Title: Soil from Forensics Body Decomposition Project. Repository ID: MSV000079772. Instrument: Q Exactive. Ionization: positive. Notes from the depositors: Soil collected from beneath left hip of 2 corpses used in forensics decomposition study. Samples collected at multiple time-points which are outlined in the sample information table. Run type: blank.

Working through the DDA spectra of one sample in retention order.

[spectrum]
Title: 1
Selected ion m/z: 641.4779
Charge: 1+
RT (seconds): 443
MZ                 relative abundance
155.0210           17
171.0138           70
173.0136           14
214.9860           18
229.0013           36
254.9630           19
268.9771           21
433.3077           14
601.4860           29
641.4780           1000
Unassigned.

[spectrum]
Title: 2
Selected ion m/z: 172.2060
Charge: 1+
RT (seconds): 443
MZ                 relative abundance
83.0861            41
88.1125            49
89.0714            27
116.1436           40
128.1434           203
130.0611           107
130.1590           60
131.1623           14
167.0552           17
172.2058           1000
Likely formula C11H25N ([M+H]+, ion C11H26N+). Confidence 0.92.
Peak formulas, by exact mass: 83.0861 C6H11+ (loss of C5H15N); 88.1125 C5H14N+ (loss of C6H12); 116.1436 C7H18N+ (loss of C4H8); 128.1434 C8H18N+ (loss of C3H8); 130.1590 C8H20N+ (loss of C3H6); 172.2058 precursor

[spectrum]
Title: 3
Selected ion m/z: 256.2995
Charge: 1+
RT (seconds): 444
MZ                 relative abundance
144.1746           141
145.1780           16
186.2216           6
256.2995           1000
Ion formula C17H38N+; adduct and structure open. Likely class: Organonitrogen compounds. Confidence 1.00.
Peak formulas, by exact mass: 144.1746 C9H22N+; 186.2216 C12H28N+ (loss of C5H10); 256.2995 precursor

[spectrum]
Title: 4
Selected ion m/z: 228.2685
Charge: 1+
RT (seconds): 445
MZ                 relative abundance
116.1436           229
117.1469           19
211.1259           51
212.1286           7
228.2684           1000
Ion formula C15H34N+; adduct and structure open. Confidence 1.00.
Peak formulas, by exact mass: 116.1436 C7H18N+; 228.2684 precursor

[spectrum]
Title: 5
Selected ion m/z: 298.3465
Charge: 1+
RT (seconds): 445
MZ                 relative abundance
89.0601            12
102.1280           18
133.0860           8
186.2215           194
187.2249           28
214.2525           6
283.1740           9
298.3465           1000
Ion formula C20H44N+; adduct and structure open. Confidence 0.97.
Peak formulas, by exact mass: 102.1280 C6H16N+; 186.2215 C12H28N+; 298.3465 precursor

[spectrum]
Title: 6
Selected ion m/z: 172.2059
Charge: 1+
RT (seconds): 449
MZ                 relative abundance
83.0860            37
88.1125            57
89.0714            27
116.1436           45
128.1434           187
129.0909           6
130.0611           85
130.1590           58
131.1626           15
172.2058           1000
Likely formula C11H25N ([M+H]+, ion C11H26N+). Likely class: Organonitrogen compounds. Confidence 0.92.
Peak formulas, by exact mass: 83.0860 C6H11+ (loss of C5H15N); 88.1125 C5H14N+ (loss of C6H12); 116.1436 C7H18N+ (loss of C4H8); 128.1434 C8H18N+ (loss of C3H8); 130.1590 C8H20N+ (loss of C3H6); 172.2058 precursor

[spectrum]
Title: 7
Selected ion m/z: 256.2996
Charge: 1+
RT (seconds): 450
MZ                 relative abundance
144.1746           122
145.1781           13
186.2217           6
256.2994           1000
Ion formula C17H38N+; adduct and structure open. Confidence 1.00.
Peak formulas, by exact mass: 144.1746 C9H22N+; 186.2217 C12H28N+ (loss of C5H10); 256.2994 precursor

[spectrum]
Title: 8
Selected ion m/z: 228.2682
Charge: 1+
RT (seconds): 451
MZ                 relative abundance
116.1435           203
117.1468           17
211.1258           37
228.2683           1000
Ion formula C15H34N+; adduct and structure open. Confidence 1.00.
Peak formulas, by exact mass: 116.1435 C7H18N+; 228.2683 precursor

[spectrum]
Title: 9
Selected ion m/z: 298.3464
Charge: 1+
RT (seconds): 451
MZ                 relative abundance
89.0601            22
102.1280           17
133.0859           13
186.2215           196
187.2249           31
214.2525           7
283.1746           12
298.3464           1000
Ion formula C20H44N+; adduct and structure open. Confidence 0.97.
Peak formulas, by exact mass: 102.1280 C6H16N+; 186.2215 C12H28N+; 298.3464 precursor

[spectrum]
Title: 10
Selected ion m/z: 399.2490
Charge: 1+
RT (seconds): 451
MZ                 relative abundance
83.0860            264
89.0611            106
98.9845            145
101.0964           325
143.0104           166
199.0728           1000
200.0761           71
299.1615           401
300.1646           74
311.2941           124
Level 3: C18H39O7P | [M+H]+ | Tri(butoxyethyl)phosphate or isomer | CCCCOCCOP(=O)(OCCOCCCC)OCCOCCCC.
Peak formulas, by exact mass: 83.0860 C6H11+; 98.9845 H4O4P+; 101.0964 C6H13O+; 143.0104 C2H8O5P+; 199.0728 C6H16O5P+; 299.1615 C12H28O6P+

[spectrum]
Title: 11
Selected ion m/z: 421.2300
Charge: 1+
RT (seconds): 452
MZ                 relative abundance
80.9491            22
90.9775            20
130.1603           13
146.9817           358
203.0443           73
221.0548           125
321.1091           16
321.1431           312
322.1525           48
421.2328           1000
Likely formula C18H39O7P ([M+Na]+, ion C18H39NaO7P+). Likely class: Organic phosphoric acids and derivatives. Confidence 0.98.
Peak formulas, by exact mass: 146.9817 C2H5NaO4P+; 203.0443 C6H13NaO4P+; 221.0548 C6H15NaO5P+; 321.1091 C11H23NaO7P+; 321.1431 C12H27NaO6P+; 421.2328 precursor

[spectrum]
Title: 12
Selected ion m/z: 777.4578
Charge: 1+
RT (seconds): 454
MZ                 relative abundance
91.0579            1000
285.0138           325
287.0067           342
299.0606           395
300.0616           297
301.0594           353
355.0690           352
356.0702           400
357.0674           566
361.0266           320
No annotation.

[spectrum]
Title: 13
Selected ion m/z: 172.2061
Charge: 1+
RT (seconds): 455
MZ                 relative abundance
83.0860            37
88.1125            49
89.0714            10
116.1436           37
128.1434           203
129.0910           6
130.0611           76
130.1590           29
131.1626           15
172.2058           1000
Likely formula C11H25N ([M+H]+, ion C11H26N+). Likely class: Organonitrogen compounds. Confidence 0.92.
Peak formulas, by exact mass: 83.0860 C6H11+ (loss of C5H15N); 88.1125 C5H14N+ (loss of C6H12); 116.1436 C7H18N+ (loss of C4H8); 128.1434 C8H18N+ (loss of C3H8); 130.1590 C8H20N+ (loss of C3H6); 172.2058 precursor

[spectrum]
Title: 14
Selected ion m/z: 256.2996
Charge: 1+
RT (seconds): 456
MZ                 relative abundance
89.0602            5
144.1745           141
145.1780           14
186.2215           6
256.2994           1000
Ion formula C17H38N+; adduct and structure open. Confidence 1.00.
Peak formulas, by exact mass: 144.1745 C9H22N+; 186.2215 C12H28N+ (loss of C5H10); 256.2994 precursor

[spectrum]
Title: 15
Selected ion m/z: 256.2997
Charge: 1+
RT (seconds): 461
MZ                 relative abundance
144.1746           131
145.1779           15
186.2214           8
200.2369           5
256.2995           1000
Ion formula C17H38N+; adduct and structure open. Confidence 1.00.
Peak formulas, by exact mass: 144.1746 C9H22N+; 186.2214 C12H28N+ (loss of C5H10); 200.2369 C13H30N+ (loss of C4H8); 256.2995 precursor

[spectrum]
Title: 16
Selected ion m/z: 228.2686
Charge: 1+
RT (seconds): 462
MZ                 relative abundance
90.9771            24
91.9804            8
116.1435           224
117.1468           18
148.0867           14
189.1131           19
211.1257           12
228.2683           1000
Ion formula C15H34N+; adduct and structure open. Likely class: Organonitrogen compounds. Confidence 1.00.
Peak formulas, by exact mass: 116.1435 C7H18N+; 228.2683 precursor

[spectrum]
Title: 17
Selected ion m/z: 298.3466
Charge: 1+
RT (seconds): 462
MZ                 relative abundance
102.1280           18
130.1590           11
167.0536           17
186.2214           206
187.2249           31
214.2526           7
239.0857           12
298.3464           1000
Ion formula C20H44N+; adduct and structure open. Confidence 0.97.
Peak formulas, by exact mass: 102.1280 C6H16N+; 130.1590 C8H20N+; 186.2214 C12H28N+; 298.3464 precursor

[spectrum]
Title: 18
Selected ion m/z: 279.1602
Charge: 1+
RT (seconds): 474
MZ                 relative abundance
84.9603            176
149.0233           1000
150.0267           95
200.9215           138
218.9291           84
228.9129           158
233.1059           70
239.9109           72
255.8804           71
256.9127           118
Likely formula C16H22O4 ([M+H]+, ion C16H23O4+). Confidence 0.95.
Peak formulas, by exact mass: 149.0233 C8H5O3+
Structure candidates for C16H22O4 [M+H]+, most likely first: Dibutyl phthalate, CCCCOC(=O)c1ccccc1C(=O)OCCCC 30%; Diisobutyl phthalate, CC(C)COC(=O)c1ccccc1C(=O)OCC(C)C 8%; di-sec-butyl phthalate, CCC(C)OC(=O)c1ccccc1C(=O)OC(C)CC 4%; something else 58%

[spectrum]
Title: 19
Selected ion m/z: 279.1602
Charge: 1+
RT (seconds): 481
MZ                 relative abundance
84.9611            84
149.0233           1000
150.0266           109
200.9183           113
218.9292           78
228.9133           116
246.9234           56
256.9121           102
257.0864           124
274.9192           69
Likely formula C16H22O4 ([M+H]+, ion C16H23O4+). Confidence 0.97.
Peak formulas, by exact mass: 149.0233 C8H5O3+
Structure candidates for C16H22O4 [M+H]+, most likely first: Dibutyl phthalate, CCCCOC(=O)c1ccccc1C(=O)OCCCC 30%; Diisobutyl phthalate, CC(C)COC(=O)c1ccccc1C(=O)OCC(C)C 6%; di-sec-butyl phthalate, CCC(C)OC(=O)c1ccccc1C(=O)OC(C)CC 6%; Di-tert-butyl phthalate, CC(C)(C)OC(=O)c1ccccc1C(=O)OC(C)(C)C 4%; MEHP, CCCCC(CC)COC(=O)c1ccccc1C(=O)O 4%; something else 50%

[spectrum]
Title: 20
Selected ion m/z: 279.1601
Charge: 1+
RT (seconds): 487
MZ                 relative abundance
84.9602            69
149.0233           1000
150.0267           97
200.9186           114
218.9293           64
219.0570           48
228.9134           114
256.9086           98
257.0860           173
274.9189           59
Likely formula C16H22O4 ([M+H]+, ion C16H23O4+). Confidence 0.97.
Peak formulas, by exact mass: 149.0233 C8H5O3+
Structure candidates for C16H22O4 [M+H]+, most likely first: Dibutyl phthalate, CCCCOC(=O)c1ccccc1C(=O)OCCCC 30%; Diisobutyl phthalate, CC(C)COC(=O)c1ccccc1C(=O)OCC(C)C 6%; di-sec-butyl phthalate, CCC(C)OC(=O)c1ccccc1C(=O)OC(C)CC 6%; Di-tert-butyl phthalate, CC(C)(C)OC(=O)c1ccccc1C(=O)OC(C)(C)C 4%; MEHP, CCCCC(CC)COC(=O)c1ccccc1C(=O)O 4%; something else 50%

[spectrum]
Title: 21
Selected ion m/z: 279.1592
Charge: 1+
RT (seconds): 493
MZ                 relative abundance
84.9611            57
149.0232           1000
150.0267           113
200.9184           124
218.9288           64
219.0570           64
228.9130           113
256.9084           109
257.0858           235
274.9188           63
Likely formula C16H22O4 ([M+H]+, ion C16H23O4+). Confidence 0.97.
Peak formulas, by exact mass: 149.0232 C8H5O3+
Structure candidates for C16H22O4 [M+H]+, most likely first: Dibutyl phthalate, CCCCOC(=O)c1ccccc1C(=O)OCCCC 30%; Diisobutyl phthalate, CC(C)COC(=O)c1ccccc1C(=O)OCC(C)C 6%; di-sec-butyl phthalate, CCC(C)OC(=O)c1ccccc1C(=O)OC(C)CC 6%; Di-tert-butyl phthalate, CC(C)(C)OC(=O)c1ccccc1C(=O)OC(C)(C)C 4%; MEHP, CCCCC(CC)COC(=O)c1ccccc1C(=O)O 4%; something else 50%

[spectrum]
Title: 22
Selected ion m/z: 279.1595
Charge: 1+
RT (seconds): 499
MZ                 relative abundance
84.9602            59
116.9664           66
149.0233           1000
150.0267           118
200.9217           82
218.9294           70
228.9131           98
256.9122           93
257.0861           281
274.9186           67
Likely formula C16H22O4 ([M+H]+, ion C16H23O4+). Confidence 0.97.
Peak formulas, by exact mass: 149.0233 C8H5O3+
Structure candidates for C16H22O4 [M+H]+, most likely first: Dibutyl phthalate, CCCCOC(=O)c1ccccc1C(=O)OCCCC 30%; Diisobutyl phthalate, CC(C)COC(=O)c1ccccc1C(=O)OCC(C)C 6%; di-sec-butyl phthalate, CCC(C)OC(=O)c1ccccc1C(=O)OC(C)CC 6%; Di-tert-butyl phthalate, CC(C)(C)OC(=O)c1ccccc1C(=O)OC(C)(C)C 4%; MEHP, CCCCC(CC)COC(=O)c1ccccc1C(=O)O 4%; something else 50%

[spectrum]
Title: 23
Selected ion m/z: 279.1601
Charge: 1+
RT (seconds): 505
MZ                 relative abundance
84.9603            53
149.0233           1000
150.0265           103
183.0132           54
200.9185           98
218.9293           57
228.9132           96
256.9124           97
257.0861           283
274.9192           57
Likely formula C16H22O4 ([M+H]+, ion C16H23O4+). Confidence 0.96.
Peak formulas, by exact mass: 149.0233 C8H5O3+
Structure candidates for C16H22O4 [M+H]+, most likely first: Dibutyl phthalate, CCCCOC(=O)c1ccccc1C(=O)OCCCC 30%; Diisobutyl phthalate, CC(C)COC(=O)c1ccccc1C(=O)OCC(C)C 6%; di-sec-butyl phthalate, CCC(C)OC(=O)c1ccccc1C(=O)OC(C)CC 6%; Di-tert-butyl phthalate, CC(C)(C)OC(=O)c1ccccc1C(=O)OC(C)(C)C 4%; MEHP, CCCCC(CC)COC(=O)c1ccccc1C(=O)O 4%; something else 50%

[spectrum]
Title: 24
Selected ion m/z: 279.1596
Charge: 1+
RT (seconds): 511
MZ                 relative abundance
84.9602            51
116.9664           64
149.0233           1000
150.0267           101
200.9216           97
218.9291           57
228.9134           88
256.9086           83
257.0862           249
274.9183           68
Likely formula C16H22O4 ([M+H]+, ion C16H23O4+). Confidence 0.97.
Peak formulas, by exact mass: 149.0233 C8H5O3+
Structure candidates for C16H22O4 [M+H]+, most likely first: Dibutyl phthalate, CCCCOC(=O)c1ccccc1C(=O)OCCCC 30%; Diisobutyl phthalate, CC(C)COC(=O)c1ccccc1C(=O)OCC(C)C 6%; di-sec-butyl phthalate, CCC(C)OC(=O)c1ccccc1C(=O)OC(C)CC 6%; Di-tert-butyl phthalate, CC(C)(C)OC(=O)c1ccccc1C(=O)OC(C)(C)C 4%; MEHP, CCCCC(CC)COC(=O)c1ccccc1C(=O)O 4%; something else 50%

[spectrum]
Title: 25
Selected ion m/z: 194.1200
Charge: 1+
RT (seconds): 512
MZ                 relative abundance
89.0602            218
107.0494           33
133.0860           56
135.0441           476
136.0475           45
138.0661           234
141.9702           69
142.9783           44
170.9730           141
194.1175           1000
Ion formula C11H16NO2+; adduct and structure open. Confidence 0.92.
Peak formulas, by exact mass: 107.0494 C7H7O+ (loss of C4H9NO); 135.0441 C8H7O2+ (loss of C3H9N); 194.1175 precursor

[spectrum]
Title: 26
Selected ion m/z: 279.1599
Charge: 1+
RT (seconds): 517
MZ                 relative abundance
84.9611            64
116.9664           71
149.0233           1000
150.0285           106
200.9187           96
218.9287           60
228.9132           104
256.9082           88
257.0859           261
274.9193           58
Likely formula C16H22O4 ([M+H]+, ion C16H23O4+). Confidence 0.96.
Peak formulas, by exact mass: 149.0233 C8H5O3+
Structure candidates for C16H22O4 [M+H]+, most likely first: Dibutyl phthalate, CCCCOC(=O)c1ccccc1C(=O)OCCCC 30%; Diisobutyl phthalate, CC(C)COC(=O)c1ccccc1C(=O)OCC(C)C 6%; di-sec-butyl phthalate, CCC(C)OC(=O)c1ccccc1C(=O)OC(C)CC 6%; Di-tert-butyl phthalate, CC(C)(C)OC(=O)c1ccccc1C(=O)OC(C)(C)C 4%; MEHP, CCCCC(CC)COC(=O)c1ccccc1C(=O)O 4%; something else 50%

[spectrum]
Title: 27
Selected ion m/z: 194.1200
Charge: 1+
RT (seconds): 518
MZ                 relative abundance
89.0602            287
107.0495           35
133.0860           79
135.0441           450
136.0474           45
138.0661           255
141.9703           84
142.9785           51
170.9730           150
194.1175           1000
Ion formula C11H16NO2+; adduct and structure open. Confidence 0.92.
Peak formulas, by exact mass: 107.0495 C7H7O+ (loss of C4H9NO); 135.0441 C8H7O2+ (loss of C3H9N); 194.1175 precursor

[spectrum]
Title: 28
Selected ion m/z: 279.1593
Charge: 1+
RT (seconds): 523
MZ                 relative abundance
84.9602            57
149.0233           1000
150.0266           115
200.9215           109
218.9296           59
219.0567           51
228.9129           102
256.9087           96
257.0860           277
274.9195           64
Likely formula C16H22O4 ([M+H]+, ion C16H23O4+). Confidence 0.97.
Peak formulas, by exact mass: 149.0233 C8H5O3+
Structure candidates for C16H22O4 [M+H]+, most likely first: Dibutyl phthalate, CCCCOC(=O)c1ccccc1C(=O)OCCCC 30%; Diisobutyl phthalate, CC(C)COC(=O)c1ccccc1C(=O)OCC(C)C 6%; di-sec-butyl phthalate, CCC(C)OC(=O)c1ccccc1C(=O)OC(C)CC 6%; Di-tert-butyl phthalate, CC(C)(C)OC(=O)c1ccccc1C(=O)OC(C)(C)C 4%; MEHP, CCCCC(CC)COC(=O)c1ccccc1C(=O)O 4%; something else 50%

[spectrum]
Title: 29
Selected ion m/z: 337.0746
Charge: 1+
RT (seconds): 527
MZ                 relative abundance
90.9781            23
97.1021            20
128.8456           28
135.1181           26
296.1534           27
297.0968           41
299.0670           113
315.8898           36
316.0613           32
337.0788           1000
No confident match or formula.

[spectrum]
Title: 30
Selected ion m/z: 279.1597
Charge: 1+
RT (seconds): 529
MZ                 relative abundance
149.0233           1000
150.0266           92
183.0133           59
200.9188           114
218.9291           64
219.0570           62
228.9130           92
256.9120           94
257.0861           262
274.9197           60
Likely formula C16H22O4 ([M+H]+, ion C16H23O4+). Confidence 0.97.
Peak formulas, by exact mass: 149.0233 C8H5O3+
Structure candidates for C16H22O4 [M+H]+, most likely first: Dibutyl phthalate, CCCCOC(=O)c1ccccc1C(=O)OCCCC 30%; Diisobutyl phthalate, CC(C)COC(=O)c1ccccc1C(=O)OCC(C)C 6%; di-sec-butyl phthalate, CCC(C)OC(=O)c1ccccc1C(=O)OC(C)CC 6%; Di-tert-butyl phthalate, CC(C)(C)OC(=O)c1ccccc1C(=O)OC(C)(C)C 4%; MEHP, CCCCC(CC)COC(=O)c1ccccc1C(=O)O 4%; something else 50%

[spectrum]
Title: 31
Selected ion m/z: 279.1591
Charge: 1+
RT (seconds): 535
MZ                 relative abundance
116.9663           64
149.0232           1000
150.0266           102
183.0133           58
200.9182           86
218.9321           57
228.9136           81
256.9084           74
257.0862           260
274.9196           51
Likely formula C16H22O4 ([M+H]+, ion C16H23O4+). Confidence 0.97.
Peak formulas, by exact mass: 149.0232 C8H5O3+
Structure candidates for C16H22O4 [M+H]+, most likely first: Dibutyl phthalate, CCCCOC(=O)c1ccccc1C(=O)OCCCC 30%; Diisobutyl phthalate, CC(C)COC(=O)c1ccccc1C(=O)OCC(C)C 6%; di-sec-butyl phthalate, CCC(C)OC(=O)c1ccccc1C(=O)OC(C)CC 6%; Di-tert-butyl phthalate, CC(C)(C)OC(=O)c1ccccc1C(=O)OC(C)(C)C 4%; MEHP, CCCCC(CC)COC(=O)c1ccccc1C(=O)O 4%; something else 50%

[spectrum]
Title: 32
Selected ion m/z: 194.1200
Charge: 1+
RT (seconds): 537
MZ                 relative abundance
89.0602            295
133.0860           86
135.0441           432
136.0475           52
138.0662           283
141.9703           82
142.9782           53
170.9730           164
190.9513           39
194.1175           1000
Ion formula C11H16NO2+; adduct and structure open. Confidence 0.92.
Peak formulas, by exact mass: 135.0441 C8H7O2+ (loss of C3H9N); 194.1175 precursor
